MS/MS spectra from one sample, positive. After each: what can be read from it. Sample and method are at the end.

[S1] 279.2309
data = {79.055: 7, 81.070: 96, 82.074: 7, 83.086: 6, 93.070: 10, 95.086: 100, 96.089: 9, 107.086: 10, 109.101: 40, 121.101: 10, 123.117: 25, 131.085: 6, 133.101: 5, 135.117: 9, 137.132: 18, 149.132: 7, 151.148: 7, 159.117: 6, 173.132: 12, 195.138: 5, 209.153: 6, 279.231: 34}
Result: [M+H]+ of FA 18:3, C18H30O2; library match, given at the level the spectrum supports. Retention time: 5.2 min.
Assigned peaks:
279.231 C18H31O2+ precursor
209.153 C13H21O2+
195.138 C12H19O2+
151.148 C11H19+
149.132 C11H17+
137.132 C10H17+
135.117 C10H15+
133.101 C10H13+
131.085 C10H11+
123.117 C9H15+
121.101 C9H13+
109.101 C8H13+
107.086 C8H11+
95.086 C7H11+
93.070 C7H9+
83.086 C6H11+
81.070 C6H9+
79.055 C6H7+

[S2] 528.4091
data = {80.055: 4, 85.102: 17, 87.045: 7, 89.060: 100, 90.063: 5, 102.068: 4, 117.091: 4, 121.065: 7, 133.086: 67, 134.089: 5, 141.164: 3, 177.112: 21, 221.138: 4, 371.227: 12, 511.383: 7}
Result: Likely formula C26H54O9 ([M+NH4]+, ion C26H58NO9+). Class: Organooxygen compounds. Confidence 0.97. Retention time: 5.2 min.
Structure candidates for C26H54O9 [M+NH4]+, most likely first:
CCCCCCCCCCOCCOCCOCCOCCOCCOCCOCCOCCO 46%
CC(C)CCCCCCCOCCOCCOCCOCCOCCOCCOCCOCCO 5%
not listed 49%
Assigned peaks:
511.383 C26H55O9+
371.227 C16H35O9+
221.138 C10H21O5+
177.112 C8H17O4+
133.086 C6H13O3+
121.065 C8H9O+
117.091 C6H13O2+
89.060 C4H9O2+
87.045 C4H7O2+
85.102 C6H13+

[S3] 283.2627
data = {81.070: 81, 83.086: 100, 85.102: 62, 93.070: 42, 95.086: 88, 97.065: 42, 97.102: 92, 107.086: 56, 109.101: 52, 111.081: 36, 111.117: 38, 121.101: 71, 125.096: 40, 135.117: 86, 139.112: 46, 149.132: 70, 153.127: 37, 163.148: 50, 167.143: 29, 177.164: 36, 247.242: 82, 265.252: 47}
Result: Ion formula C18H35O2+; adduct and structure open. Confidence 1.00. Retention time: 5.4 min.
Assigned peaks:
265.252 C18H33O+
247.242 C18H31+
167.143 C11H19O+
153.127 C10H17O+
149.132 C11H17+
139.112 C9H15O+
135.117 C10H15+
125.096 C8H13O+
121.101 C9H13+
111.117 C8H15+
111.081 C7H11O+
109.101 C8H13+
107.086 C8H11+
97.102 C7H13+
97.065 C6H9O+
95.086 C7H11+
93.070 C7H9+
85.102 C6H13+
83.086 C6H11+
81.070 C6H9+

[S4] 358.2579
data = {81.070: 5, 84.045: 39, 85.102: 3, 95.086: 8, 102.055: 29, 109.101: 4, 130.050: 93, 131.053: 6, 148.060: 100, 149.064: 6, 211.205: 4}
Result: [M+H]+ of C19H35NO5; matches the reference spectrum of CCCCCCCCCCCCCC(=O)NC(CCC(=O)O)C(=O)O. The spectrum does not place double bonds or branches. Retention time: 5.2 min.
Assigned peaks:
211.205 C14H27O+
148.060 C5H10NO4+
130.050 C5H8NO3+
109.101 C8H13+
102.055 C4H8NO2+
95.086 C7H11+
85.102 C6H13+
84.045 C4H6NO+
81.070 C6H9+

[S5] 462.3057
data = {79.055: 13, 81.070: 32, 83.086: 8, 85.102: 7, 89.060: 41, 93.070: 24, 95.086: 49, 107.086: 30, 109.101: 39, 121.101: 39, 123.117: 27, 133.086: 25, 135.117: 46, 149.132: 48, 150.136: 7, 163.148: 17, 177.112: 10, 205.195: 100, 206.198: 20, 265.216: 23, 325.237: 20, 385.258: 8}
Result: Likely formula C23H40O8 ([M+NH4]+, ion C23H44NO8+). Confidence 0.94. Retention time: 5.4 min.
Assigned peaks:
385.258 C21H37O6+
325.237 C19H33O4+
265.216 C17H29O2+
205.195 C15H25+
177.112 C8H17O4+
163.148 C12H19+
149.132 C11H17+
135.117 C10H15+
133.086 C6H13O3+
123.117 C9H15+
121.101 C9H13+
109.101 C8H13+
107.086 C8H11+
95.086 C7H11+
93.070 C7H9+
89.060 C4H9O2+
85.102 C6H13+
83.086 C6H11+
81.070 C6H9+
79.055 C6H7+

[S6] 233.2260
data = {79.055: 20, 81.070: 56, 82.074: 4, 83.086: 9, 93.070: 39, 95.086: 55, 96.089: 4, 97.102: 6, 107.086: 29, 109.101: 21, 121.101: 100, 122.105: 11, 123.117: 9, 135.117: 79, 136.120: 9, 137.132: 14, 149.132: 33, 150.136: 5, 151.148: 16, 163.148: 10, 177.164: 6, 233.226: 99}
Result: Ion formula C17H29+; adduct and structure open. Confidence 1.00. Retention time: 5.4 min.
Structure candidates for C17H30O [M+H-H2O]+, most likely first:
heptadeca-7,9,12-trien-6-ol, CCCCC=CCC=CC=CC(O)CCCCC 11%
C=CCCCCCC(O)C=CC=CCCCCC (in silico) 4%
not listed 85%
Assigned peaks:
233.226 C17H29+ precursor
177.164 C13H21+
163.148 C12H19+
151.148 C11H19+
149.132 C11H17+
137.132 C10H17+
135.117 C10H15+
123.117 C9H15+
121.101 C9H13+
109.101 C8H13+
107.086 C8H11+
97.102 C7H13+
95.086 C7H11+
93.070 C7H9+
83.086 C6H11+
81.070 C6H9+
79.055 C6H7+

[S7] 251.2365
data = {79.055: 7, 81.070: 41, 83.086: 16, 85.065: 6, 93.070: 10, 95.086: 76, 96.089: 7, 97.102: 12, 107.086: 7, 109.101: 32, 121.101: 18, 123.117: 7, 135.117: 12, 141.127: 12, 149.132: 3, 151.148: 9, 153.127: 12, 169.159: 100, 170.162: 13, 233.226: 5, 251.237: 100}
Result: Ion formula C17H31O+; adduct and structure open. Class: Organooxygen compounds. Confidence 1.00. Retention time: 5.4 min.
Assigned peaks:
251.237 C17H31O+ precursor
233.226 C17H29+
169.159 C11H21O+
153.127 C10H17O+
151.148 C11H19+
141.127 C9H17O+
135.117 C10H15+
123.117 C9H15+
121.101 C9H13+
109.101 C8H13+
107.086 C8H11+
97.102 C7H13+
95.086 C7H11+
93.070 C7H9+
85.065 C5H9O+
83.086 C6H11+
81.070 C6H9+
79.055 C6H7+

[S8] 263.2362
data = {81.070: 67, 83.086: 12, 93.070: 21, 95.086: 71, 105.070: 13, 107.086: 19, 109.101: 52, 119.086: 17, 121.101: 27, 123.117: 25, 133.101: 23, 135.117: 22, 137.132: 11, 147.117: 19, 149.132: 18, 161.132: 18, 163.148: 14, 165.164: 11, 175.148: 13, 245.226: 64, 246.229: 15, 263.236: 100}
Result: Ion formula C18H31O+; adduct and structure open. Confidence 1.00. Retention time: 5.3 min.
Assigned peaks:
263.236 C18H31O+ precursor
245.226 C18H29+
175.148 C13H19+
165.164 C12H21+
163.148 C12H19+
161.132 C12H17+
149.132 C11H17+
147.117 C11H15+
137.132 C10H17+
135.117 C10H15+
133.101 C10H13+
123.117 C9H15+
121.101 C9H13+
119.086 C9H11+
109.101 C8H13+
107.086 C8H11+
105.070 C8H9+
95.086 C7H11+
93.070 C7H9+
83.086 C6H11+
81.070 C6H9+

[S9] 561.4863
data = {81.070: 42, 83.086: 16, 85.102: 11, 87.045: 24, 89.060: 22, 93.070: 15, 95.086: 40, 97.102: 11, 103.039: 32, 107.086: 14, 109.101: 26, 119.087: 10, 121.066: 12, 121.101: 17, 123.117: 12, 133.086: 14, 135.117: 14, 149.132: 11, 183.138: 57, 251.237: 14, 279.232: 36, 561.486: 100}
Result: Ion formula C36H65O4+; adduct and structure open. Confidence 0.97. Retention time: 5.4 min.
Assigned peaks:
561.486 C36H65O4+ precursor
279.232 C18H31O2+
251.237 C17H31O+
183.138 C11H19O2+
149.132 C11H17+
135.117 C10H15+
123.117 C9H15+
121.101 C9H13+
109.101 C8H13+
107.086 C8H11+
103.039 C4H7O3+
97.102 C7H13+
95.086 C7H11+
93.070 C7H9+
87.045 C4H7O2+
85.102 C6H13+
83.086 C6H11+
81.070 C6H9+

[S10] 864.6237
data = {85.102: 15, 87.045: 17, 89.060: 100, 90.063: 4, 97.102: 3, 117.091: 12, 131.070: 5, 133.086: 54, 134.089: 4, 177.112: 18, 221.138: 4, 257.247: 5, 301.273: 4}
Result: Likely formula C42H86O16 ([M+NH4]+, ion C42H90NO16+). Class: Organooxygen compounds. Confidence 0.92. Retention time: 5.4 min.
Structure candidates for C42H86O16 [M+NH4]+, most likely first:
CCCCCCCCCCCCOCCOCCOCCOCCOCCOCCOCCOCCOCCOCCOCCOCCOCCOCCOCCO 30%
not listed 70%
Assigned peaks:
257.247 C16H33O2+
177.112 C8H17O4+
133.086 C6H13O3+
131.070 C6H11O3+
117.091 C6H13O2+
89.060 C4H9O2+
87.045 C4H7O2+
85.102 C6H13+

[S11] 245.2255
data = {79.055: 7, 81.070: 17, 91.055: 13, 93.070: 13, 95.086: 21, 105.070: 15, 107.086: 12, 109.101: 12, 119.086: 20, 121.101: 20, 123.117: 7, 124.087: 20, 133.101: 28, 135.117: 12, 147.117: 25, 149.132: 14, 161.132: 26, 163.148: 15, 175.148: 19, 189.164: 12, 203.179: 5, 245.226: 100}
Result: Ion formula C18H29+; adduct and structure open. Confidence 1.00. Retention time: 5.3 min.
Structure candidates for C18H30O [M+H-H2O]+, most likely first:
octadeca-7,9,12,15-tetraen-6-ol, CCC=CCC=CCC=CC=CC(O)CCCCC 44%
octadeca-3,6,10,12-tetraen-9-ol, CCC=CCC=CCC(O)C=CC=CCCCCC 6%
octadeca-4,6,9,12-tetraen-3-ol, CCCCCC=CCC=CCC=CC=CC(O)CC 4%
not listed 46%
Assigned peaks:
245.226 C18H29+ precursor
203.179 C15H23+
189.164 C14H21+
175.148 C13H19+
163.148 C12H19+
161.132 C12H17+
149.132 C11H17+
147.117 C11H15+
135.117 C10H15+
133.101 C10H13+
123.117 C9H15+
121.101 C9H13+
119.086 C9H11+
109.101 C8H13+
107.086 C8H11+
105.070 C8H9+
95.086 C7H11+
93.070 C7H9+
91.055 C7H7+
81.070 C6H9+
79.055 C6H7+

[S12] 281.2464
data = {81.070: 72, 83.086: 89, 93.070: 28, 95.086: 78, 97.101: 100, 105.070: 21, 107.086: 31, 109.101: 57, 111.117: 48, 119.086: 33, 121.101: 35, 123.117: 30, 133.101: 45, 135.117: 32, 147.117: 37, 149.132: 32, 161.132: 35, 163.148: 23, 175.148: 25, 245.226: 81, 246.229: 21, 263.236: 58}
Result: Likely formula C18H32O2 ([M+H]+, ion C18H33O2+). Confidence 0.83. Retention time: 5.3 min.
Assigned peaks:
263.236 C18H31O+
245.226 C18H29+
163.148 C12H19+
149.132 C11H17+
147.117 C11H15+
135.117 C10H15+
133.101 C10H13+
123.117 C9H15+
121.101 C9H13+
119.086 C9H11+
111.117 C8H15+
109.101 C8H13+
107.086 C8H11+
105.070 C8H9+
97.101 C7H13+
95.086 C7H11+
93.070 C7H9+
83.086 C6H11+
81.070 C6H9+

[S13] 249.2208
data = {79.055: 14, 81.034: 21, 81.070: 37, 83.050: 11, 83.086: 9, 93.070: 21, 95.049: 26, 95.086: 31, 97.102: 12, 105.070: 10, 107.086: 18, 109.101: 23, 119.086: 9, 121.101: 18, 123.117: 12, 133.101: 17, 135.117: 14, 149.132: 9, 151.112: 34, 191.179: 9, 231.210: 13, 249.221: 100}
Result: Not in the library, but it fragments like b-Caryophyllene oxide (C=C1CCC2OC2(C)CCC2C1CC2(C)C) offset by +28.0313 = +C2H4. (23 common, 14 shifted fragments) That gives C17H28O ([M+H]+). The formula is firmer than the structure. Retention time: 5.3 min.
Assigned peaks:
249.221 C17H29O+ precursor
231.210 C17H27+
191.179 C14H23+
151.112 C10H15O+
149.132 C11H17+
135.117 C10H15+
133.101 C10H13+
123.117 C9H15+
121.101 C9H13+
119.086 C9H11+
109.101 C8H13+
107.086 C8H11+
105.070 C8H9+
97.102 C7H13+
95.086 C7H11+
95.049 C6H7O+
93.070 C7H9+
83.086 C6H11+
83.050 C5H7O+
81.070 C6H9+
79.055 C6H7+

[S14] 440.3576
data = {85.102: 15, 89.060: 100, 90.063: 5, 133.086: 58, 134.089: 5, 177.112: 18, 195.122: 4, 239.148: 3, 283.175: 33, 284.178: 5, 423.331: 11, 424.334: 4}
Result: Likely formula C22H46O7 ([M+NH4]+, ion C22H50NO7+). Confidence 1.00. Retention time: 5.2 min.
Structure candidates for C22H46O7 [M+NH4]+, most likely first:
CCCCCCCCCCOCCOCCOCCOCCOCCOCCO 45%
CC(C)CCCCCCCOCCOCCOCCOCCOCCOCCO 6%
not listed 49%
Assigned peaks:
423.331 C22H47O7+
283.175 C12H27O7+
177.112 C8H17O4+
133.086 C6H13O3+
89.060 C4H9O2+
85.102 C6H13+

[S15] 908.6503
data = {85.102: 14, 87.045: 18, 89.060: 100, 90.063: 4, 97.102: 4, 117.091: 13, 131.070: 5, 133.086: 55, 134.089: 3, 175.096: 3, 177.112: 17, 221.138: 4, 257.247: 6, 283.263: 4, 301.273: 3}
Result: Likely formula C44H90O17 ([M+NH4]+, ion C44H94NO17+). Class: Organooxygen compounds. Confidence 0.95. Retention time: 5.4 min.
Structure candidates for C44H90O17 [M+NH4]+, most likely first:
CCCCCCCCCCCCOCCOCCOCCOCCOCCOCCOCCOCCOCCOCCOCCOCCOCCOCCOCCOCCO 30%
not listed 70%
Assigned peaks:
257.247 C16H33O2+
177.112 C8H17O4+
133.086 C6H13O3+
131.070 C6H11O3+
117.091 C6H13O2+
89.060 C4H9O2+
87.045 C4H7O2+
85.102 C6H13+

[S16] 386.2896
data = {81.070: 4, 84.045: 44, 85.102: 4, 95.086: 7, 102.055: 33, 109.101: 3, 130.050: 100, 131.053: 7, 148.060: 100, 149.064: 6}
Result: [M+H]+ of C21H39NO5; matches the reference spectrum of CCCCCCCCCCCCCCCC(=O)NC(CCC(=O)O)C(=O)O. Chain, branch and double-bond positions are not determined. Retention time: 5.4 min.
Assigned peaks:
148.060 C5H10NO4+
130.050 C5H8NO3+
109.101 C8H13+
102.055 C4H8NO2+
95.086 C7H11+
85.102 C6H13+
84.045 C4H6NO+
81.070 C6H9+

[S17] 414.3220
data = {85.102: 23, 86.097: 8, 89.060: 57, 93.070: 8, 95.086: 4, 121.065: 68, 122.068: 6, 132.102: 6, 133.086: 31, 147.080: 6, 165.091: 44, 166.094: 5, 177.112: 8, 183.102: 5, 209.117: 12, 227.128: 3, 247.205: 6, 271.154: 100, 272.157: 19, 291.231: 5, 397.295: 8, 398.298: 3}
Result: Ion formula C23H44NO5+; adduct and structure open. Confidence 1.00. Retention time: 5.4 min.
Assigned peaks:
397.295 C23H41O5+
271.154 C14H23O5+
209.117 C12H17O3+
183.102 C10H15O3+
165.091 C10H13O2+
147.080 C10H11O+
121.065 C8H9O+
93.070 C7H9+
85.102 C6H13+

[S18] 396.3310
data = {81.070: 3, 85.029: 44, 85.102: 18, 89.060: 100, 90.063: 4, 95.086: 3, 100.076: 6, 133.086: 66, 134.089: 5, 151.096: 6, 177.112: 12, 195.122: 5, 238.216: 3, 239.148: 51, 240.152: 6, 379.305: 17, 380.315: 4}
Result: Likely formula C20H42O6 ([M+NH4]+, ion C20H46NO6+). Confidence 0.94. Retention time: 5.2 min.
Structure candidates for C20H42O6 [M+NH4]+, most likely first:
2-[2-[2-[2-(2-decoxyethoxy)ethoxy]ethoxy]ethoxy]ethanol, CCCCCCCCCCOCCOCCOCCOCCOCCO 52%
CCCCC(C)CCCCOCCOCCOCCOCCOCCO 6%
CCCCCCC(C)CCOCCOCCOCCOCCOCCO 5%
CC(C)CCCCCCCOCCOCCOCCOCCOCCO 4%
CCCCCC(C)CCCOCCOCCOCCOCCOCCO 4%
not listed 29%
Assigned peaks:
379.305 C20H43O6+
239.148 C10H23O6+
195.122 C8H19O5+
177.112 C8H17O4+
151.096 C6H15O4+
133.086 C6H13O3+
89.060 C4H9O2+
85.102 C6H13+
85.029 C4H5O2+

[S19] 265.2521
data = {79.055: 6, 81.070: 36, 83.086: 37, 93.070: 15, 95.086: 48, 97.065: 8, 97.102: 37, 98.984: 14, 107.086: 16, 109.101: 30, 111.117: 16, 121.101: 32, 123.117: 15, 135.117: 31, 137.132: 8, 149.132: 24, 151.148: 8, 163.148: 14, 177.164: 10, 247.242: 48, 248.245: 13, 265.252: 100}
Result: Ion formula C18H33O+; adduct and structure open. Confidence 1.00. Retention time: 5.4 min.
Assigned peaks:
265.252 C18H33O+ precursor
247.242 C18H31+
177.164 C13H21+
163.148 C12H19+
151.148 C11H19+
149.132 C11H17+
137.132 C10H17+
135.117 C10H15+
123.117 C9H15+
121.101 C9H13+
111.117 C8H15+
109.101 C8H13+
107.086 C8H11+
97.102 C7H13+
97.065 C6H9O+
95.086 C7H11+
93.070 C7H9+
83.086 C6H11+
81.070 C6H9+
79.055 C6H7+

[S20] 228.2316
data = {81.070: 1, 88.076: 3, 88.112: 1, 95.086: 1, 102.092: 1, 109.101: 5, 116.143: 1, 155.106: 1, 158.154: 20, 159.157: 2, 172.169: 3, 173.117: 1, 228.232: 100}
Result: Likely formula C14H29NO ([M+H]+, ion C14H30NO+). Confidence 1.00. Retention time: 5.2 min.
Structure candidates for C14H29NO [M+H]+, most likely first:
N-pentylnonanamide, CCCCCCCCC(=O)NCCCCC 38%
CCCCCCCCC(=O)NCC(C)CC (in silico) 7%
not listed 55%
Assigned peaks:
228.232 C14H30NO+ precursor
172.169 C10H22NO+
158.154 C9H20NO+
109.101 C8H13+
102.092 C5H12NO+
88.112 C5H14N+
88.076 C4H10NO+

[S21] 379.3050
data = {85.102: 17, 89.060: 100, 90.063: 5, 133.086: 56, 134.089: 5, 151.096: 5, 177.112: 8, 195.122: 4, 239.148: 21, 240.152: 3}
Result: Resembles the [M+H]+ spectrum of Laureth-5 (CCCCCCCCCCCCOCCOCCOCCOCCOCCO, m/z 407.3367); the precursor differs by -C2H4. 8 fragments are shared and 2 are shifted. That gives C20H42O6 ([M+H]+). Most simply C2H4 fewer (chain two carbons shorter), position undetermined. Treat the relationship as a lead only. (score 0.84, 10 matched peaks) Possibly an in-source product of S18. Retention time: 5.2 min.
Assigned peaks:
239.148 C10H23O6+
195.122 C8H19O5+
177.112 C8H17O4+
151.096 C6H15O4+
133.086 C6H13O3+
89.060 C4H9O2+
85.102 C6H13+

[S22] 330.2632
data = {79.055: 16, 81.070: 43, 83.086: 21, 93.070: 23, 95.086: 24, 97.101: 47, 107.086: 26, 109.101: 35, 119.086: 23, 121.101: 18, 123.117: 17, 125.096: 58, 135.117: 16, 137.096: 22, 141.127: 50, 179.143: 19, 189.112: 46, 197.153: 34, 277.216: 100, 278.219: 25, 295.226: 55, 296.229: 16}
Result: Likely formula C18H32O4 ([M+NH4]+, ion C18H36NO4+). Confidence 0.98. Retention time: 5.3 min.
Assigned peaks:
295.226 C18H31O3+
277.216 C18H29O2+
197.153 C12H21O2+
189.112 C9H17O4+
179.143 C12H19O+
141.127 C9H17O+
137.096 C9H13O+
135.117 C10H15+
125.096 C8H13O+
123.117 C9H15+
121.101 C9H13+
119.086 C9H11+
109.101 C8H13+
107.086 C8H11+
97.101 C7H13+
95.086 C7H11+
93.070 C7H9+
83.086 C6H11+
81.070 C6H9+
79.055 C6H7+

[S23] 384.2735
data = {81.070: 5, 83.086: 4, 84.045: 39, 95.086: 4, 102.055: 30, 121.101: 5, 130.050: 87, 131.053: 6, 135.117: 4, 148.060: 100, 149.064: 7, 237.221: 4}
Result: [M+H]+ of FA 16:1 amide of glutamic acid, C21H37NO5; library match, given at the level the spectrum supports. Double-bond position and branching are not determined. Retention time: 5.2 min.
Assigned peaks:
237.221 C16H29O+
148.060 C5H10NO4+
135.117 C10H15+
130.050 C5H8NO3+
121.101 C9H13+
102.055 C4H8NO2+
95.086 C7H11+
84.045 C4H6NO+
83.086 C6H11+
81.070 C6H9+

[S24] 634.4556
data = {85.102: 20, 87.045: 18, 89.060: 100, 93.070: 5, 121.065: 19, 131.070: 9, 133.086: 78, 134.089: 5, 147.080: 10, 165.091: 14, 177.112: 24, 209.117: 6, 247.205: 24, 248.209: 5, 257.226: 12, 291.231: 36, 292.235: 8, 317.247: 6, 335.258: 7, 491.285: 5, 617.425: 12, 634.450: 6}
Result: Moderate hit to Nonoxynol-9, CCCCCCCCCc1ccc(OCCOCCOCCOCCOCCOCCOCCOCCOCCO)cc1; C33H60O10 as [M+NH4]+. The formula is firmer than the structure. Retention time: 5.4 min.
Assigned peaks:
634.450 C33H64NO10+ precursor
617.425 C33H61O10+
491.285 C24H43O10+
335.258 C21H35O3+
291.231 C19H31O2+
247.205 C17H27O+
209.117 C12H17O3+
177.112 C8H17O4+
165.091 C10H13O2+
147.080 C10H11O+
133.086 C6H13O3+
131.070 C6H11O3+
121.065 C8H9O+
93.070 C7H9+
89.060 C4H9O2+
87.045 C4H7O2+
85.102 C6H13+

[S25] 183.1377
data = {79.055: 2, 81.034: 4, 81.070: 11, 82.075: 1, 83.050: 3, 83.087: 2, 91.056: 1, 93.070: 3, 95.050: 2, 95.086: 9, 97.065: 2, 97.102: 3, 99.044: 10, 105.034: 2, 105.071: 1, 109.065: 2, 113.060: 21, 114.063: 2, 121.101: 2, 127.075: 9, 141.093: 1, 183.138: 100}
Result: Ion formula C11H19O2+; adduct and structure open. May be an in-source fragment. Confidence 1.00. Retention time: 5.4 min.
Assigned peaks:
183.138 C11H19O2+ precursor
127.075 C7H11O2+
121.101 C9H13+
113.060 C6H9O2+
109.065 C7H9O+
99.044 C5H7O2+
97.102 C7H13+
97.065 C6H9O+
95.086 C7H11+
95.050 C6H7O+
93.070 C7H9+
81.070 C6H9+
81.034 C5H5O+
79.055 C6H7+

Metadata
Organism or sample type: Homo sapiens
Instrument: Q Exactive
Preparation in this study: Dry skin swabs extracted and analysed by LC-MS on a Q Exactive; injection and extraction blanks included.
Sample metadata: clinical group: post rupture; time: 16 days since placement; material: skin swab, left hip (dry swab)
Title: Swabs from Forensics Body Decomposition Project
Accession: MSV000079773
